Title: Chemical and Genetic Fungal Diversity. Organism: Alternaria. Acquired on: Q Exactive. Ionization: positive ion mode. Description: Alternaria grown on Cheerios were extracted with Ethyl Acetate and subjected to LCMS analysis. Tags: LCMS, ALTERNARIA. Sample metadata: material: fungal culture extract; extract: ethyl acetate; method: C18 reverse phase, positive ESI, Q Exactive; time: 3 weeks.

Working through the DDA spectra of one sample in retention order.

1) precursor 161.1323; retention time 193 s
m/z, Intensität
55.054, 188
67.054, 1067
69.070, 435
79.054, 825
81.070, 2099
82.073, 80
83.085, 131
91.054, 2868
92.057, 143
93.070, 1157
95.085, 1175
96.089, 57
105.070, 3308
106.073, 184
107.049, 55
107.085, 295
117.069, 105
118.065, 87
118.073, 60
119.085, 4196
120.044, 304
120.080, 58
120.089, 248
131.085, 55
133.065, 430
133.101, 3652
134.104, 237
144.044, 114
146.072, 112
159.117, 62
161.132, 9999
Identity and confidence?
Assigned ions: 133.101 C10H13+, 119.085 C9H11+, 105.070 C8H9+, 95.085 C7H11+, 91.054 C7H7+, 81.070 C6H9+. The ion is C12H17+. (p = 0.99)

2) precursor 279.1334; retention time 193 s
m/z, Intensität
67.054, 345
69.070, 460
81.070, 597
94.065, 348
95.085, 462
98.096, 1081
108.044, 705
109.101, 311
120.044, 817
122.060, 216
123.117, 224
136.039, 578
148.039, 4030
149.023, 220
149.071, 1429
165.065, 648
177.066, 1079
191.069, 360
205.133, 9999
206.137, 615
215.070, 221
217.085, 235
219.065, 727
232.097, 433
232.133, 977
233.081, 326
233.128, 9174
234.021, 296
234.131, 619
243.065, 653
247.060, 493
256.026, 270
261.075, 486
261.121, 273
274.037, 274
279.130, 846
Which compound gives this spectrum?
Tentative composition C14H19N2O4+. (p = 0.69)

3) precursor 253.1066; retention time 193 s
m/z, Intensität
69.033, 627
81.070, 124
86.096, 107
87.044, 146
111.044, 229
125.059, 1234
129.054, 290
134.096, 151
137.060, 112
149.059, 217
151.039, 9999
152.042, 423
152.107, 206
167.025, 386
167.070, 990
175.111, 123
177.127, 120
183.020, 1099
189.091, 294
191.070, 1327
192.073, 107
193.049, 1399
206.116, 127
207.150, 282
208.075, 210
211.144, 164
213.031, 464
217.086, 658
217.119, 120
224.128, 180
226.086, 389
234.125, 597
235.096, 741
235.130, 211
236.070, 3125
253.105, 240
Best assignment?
Likely formula C13H16O5 ([M+H]+, ion C13H17O5+). Class: Organooxygen compounds. (p = 0.96)

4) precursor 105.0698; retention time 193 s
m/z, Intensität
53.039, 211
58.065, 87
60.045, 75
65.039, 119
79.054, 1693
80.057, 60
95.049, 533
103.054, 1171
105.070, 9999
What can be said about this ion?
The ion is C8H9+. (p = 1.00)

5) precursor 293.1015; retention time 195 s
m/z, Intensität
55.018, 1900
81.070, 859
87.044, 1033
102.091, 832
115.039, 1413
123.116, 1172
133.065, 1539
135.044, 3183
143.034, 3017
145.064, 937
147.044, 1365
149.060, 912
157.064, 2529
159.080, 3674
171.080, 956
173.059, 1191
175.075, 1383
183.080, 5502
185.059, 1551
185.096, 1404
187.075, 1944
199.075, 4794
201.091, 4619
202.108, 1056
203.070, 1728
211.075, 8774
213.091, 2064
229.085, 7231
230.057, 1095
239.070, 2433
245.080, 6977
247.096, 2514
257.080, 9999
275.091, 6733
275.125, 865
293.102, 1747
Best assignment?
Assigned ions: 275.091 C15H15O5+, 257.080 C15H13O4+, 245.080 C14H13O4+, 229.085 C14H13O3+, 211.075 C14H11O2+, 183.080 C13H11O+. Likely formula C15H16O6 ([M+H]+, ion C15H17O6+). (p = 0.94)

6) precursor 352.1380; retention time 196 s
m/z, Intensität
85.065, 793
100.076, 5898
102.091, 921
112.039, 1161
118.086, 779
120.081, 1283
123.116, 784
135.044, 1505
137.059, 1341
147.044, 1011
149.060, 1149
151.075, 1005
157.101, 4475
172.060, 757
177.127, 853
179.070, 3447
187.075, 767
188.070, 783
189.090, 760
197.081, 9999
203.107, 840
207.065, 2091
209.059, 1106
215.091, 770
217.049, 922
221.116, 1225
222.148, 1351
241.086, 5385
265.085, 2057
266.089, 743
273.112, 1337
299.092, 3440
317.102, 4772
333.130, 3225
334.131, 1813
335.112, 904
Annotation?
Main product ions: 317.102 C17H17O6+, 241.086 C15H13O3+, 197.081 C10H13O4+, 157.101 C12H13+. The ion is C17H22NO7+. (p = 0.98)

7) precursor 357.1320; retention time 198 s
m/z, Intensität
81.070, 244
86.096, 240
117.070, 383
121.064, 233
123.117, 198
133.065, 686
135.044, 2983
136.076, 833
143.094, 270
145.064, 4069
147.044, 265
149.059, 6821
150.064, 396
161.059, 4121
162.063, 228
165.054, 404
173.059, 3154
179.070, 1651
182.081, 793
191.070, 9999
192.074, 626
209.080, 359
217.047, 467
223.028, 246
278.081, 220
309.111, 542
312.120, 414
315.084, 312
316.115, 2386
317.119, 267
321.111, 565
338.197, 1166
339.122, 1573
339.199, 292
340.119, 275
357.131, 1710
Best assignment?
The ion is C20H21O6+. (p = 1.00)

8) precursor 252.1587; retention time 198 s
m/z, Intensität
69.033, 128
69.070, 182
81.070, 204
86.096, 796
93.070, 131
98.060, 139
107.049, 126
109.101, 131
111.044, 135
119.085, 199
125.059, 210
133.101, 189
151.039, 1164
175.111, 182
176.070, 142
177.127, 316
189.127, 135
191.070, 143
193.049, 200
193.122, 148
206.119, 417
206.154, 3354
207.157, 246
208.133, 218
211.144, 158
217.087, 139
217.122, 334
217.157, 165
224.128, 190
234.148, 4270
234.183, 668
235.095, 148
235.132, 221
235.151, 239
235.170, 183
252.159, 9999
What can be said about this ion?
Tentative composition C14H22NO3+. (p = 0.81)

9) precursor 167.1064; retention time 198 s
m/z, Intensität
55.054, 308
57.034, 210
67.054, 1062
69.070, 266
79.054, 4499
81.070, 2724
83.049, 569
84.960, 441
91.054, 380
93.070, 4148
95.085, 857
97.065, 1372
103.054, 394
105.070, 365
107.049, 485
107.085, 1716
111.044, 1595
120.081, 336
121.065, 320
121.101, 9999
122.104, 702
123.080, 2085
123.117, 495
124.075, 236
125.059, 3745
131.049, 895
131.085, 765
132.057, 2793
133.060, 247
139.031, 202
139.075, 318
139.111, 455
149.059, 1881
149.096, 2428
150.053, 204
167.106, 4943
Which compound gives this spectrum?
The ion is C10H15O2+. (p = 1.00)

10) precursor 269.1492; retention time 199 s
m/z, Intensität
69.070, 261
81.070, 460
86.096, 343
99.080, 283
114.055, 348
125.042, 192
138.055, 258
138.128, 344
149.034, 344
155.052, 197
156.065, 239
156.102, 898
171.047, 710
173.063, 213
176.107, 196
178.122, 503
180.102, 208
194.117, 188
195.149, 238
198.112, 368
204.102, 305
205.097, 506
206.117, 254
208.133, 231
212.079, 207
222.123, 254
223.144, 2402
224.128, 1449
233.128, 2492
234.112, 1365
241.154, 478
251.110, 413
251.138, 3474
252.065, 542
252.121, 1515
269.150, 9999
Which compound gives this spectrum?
The ion is C13H21N2O4+. (p = 0.97)

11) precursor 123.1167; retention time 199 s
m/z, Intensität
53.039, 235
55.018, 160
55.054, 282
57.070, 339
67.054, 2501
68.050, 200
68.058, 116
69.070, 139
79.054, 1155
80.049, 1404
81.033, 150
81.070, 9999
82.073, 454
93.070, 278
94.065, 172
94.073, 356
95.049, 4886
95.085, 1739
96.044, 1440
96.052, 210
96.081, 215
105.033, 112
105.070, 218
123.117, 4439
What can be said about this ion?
The ion is C9H15+. (p = 0.98)

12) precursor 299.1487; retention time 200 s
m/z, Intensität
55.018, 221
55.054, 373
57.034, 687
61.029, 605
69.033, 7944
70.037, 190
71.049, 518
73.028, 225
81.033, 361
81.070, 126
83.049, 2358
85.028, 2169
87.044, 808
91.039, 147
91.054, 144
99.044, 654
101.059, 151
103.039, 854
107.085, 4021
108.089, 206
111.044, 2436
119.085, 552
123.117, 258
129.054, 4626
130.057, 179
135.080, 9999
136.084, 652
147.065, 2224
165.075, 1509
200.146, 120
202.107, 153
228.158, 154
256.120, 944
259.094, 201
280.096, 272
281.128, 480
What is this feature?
Fragment formulas: 135.080 C9H11O+, 129.054 C6H9O3+, 107.085 C8H11+, 69.033 C4H5O+. Likely formula C15H22O6 ([M+H]+, ion C15H23O6+). (p = 0.98).
Possible structures for C15H22O6 [M+H]+ (probability): Cc1ccc(C2OCC(O)C(C(O)C(O)CO)O2)cc1C 14% | Cc1ccc(C2OC(CO)C(O)C(C(O)CO)O2)cc1C 11% | Cc1ccc(C2OCC(O)C(C(O)C(O)CO)O2)c(C)c1 5% | not listed 70%

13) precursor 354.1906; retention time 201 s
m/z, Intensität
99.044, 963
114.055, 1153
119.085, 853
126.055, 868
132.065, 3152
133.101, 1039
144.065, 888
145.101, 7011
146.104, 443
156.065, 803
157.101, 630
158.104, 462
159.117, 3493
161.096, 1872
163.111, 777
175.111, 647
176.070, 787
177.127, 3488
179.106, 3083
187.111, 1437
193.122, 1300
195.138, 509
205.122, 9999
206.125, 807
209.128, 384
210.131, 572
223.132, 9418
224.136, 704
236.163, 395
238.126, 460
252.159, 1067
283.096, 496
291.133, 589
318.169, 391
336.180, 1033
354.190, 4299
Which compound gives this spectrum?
The ion is C18H28NO6+. (p = 0.94)

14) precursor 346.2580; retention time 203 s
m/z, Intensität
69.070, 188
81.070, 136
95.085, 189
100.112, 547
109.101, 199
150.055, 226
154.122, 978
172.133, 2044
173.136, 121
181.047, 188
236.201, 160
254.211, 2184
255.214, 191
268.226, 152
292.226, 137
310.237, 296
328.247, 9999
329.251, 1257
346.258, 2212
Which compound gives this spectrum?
Likely formula C18H35NO5 ([M+H]+, ion C18H36NO5+). (p = 0.97)

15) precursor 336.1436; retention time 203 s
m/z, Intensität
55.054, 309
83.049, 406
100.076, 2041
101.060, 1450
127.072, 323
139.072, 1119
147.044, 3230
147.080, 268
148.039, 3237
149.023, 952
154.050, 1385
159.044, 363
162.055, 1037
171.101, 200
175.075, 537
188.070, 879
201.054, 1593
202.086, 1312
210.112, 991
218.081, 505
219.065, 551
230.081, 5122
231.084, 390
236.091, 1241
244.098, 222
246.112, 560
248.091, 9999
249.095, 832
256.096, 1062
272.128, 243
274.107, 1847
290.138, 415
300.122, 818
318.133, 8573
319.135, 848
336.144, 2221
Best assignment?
Assigned ions: 318.133 C17H20NO5+, 248.091 C13H14NO4+, 230.081 C13H12NO3+. Likely formula C17H21NO6 ([M+H]+, ion C17H22NO6+). (p = 0.90)

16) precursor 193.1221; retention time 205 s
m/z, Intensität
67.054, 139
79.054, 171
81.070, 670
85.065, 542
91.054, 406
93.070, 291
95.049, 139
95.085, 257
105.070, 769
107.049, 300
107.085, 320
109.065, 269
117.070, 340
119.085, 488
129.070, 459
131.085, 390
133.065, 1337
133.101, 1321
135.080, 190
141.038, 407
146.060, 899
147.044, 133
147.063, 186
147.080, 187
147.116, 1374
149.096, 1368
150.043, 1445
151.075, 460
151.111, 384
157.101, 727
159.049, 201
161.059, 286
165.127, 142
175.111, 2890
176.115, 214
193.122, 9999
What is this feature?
The ion is C12H17O2+. (p = 0.99)

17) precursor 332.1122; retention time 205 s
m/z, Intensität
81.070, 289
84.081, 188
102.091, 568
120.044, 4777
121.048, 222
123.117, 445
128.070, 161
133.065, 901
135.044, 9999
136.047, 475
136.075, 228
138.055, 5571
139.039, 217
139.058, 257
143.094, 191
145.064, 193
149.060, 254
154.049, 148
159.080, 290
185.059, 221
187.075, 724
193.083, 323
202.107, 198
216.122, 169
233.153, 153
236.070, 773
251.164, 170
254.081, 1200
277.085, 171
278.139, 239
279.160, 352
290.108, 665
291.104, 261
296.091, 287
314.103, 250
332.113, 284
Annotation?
Peaks explained: 138.055 C7H8NO2+, 135.044 C8H7O2+, 120.044 C7H6NO+. Tentative composition C17H18NO6+. (p = 0.88)

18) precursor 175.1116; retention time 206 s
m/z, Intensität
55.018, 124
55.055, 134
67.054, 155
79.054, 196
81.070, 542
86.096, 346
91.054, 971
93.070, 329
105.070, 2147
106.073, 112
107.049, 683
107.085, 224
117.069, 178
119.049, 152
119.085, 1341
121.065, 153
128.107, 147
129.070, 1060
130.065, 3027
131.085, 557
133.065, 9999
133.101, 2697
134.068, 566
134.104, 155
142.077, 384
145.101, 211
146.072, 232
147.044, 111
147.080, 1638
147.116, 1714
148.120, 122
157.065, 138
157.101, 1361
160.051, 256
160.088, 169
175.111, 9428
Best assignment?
The ion is C12H15O+. Possibly formed in the source. (p = 1.00) May be an in-source fragment of 16.
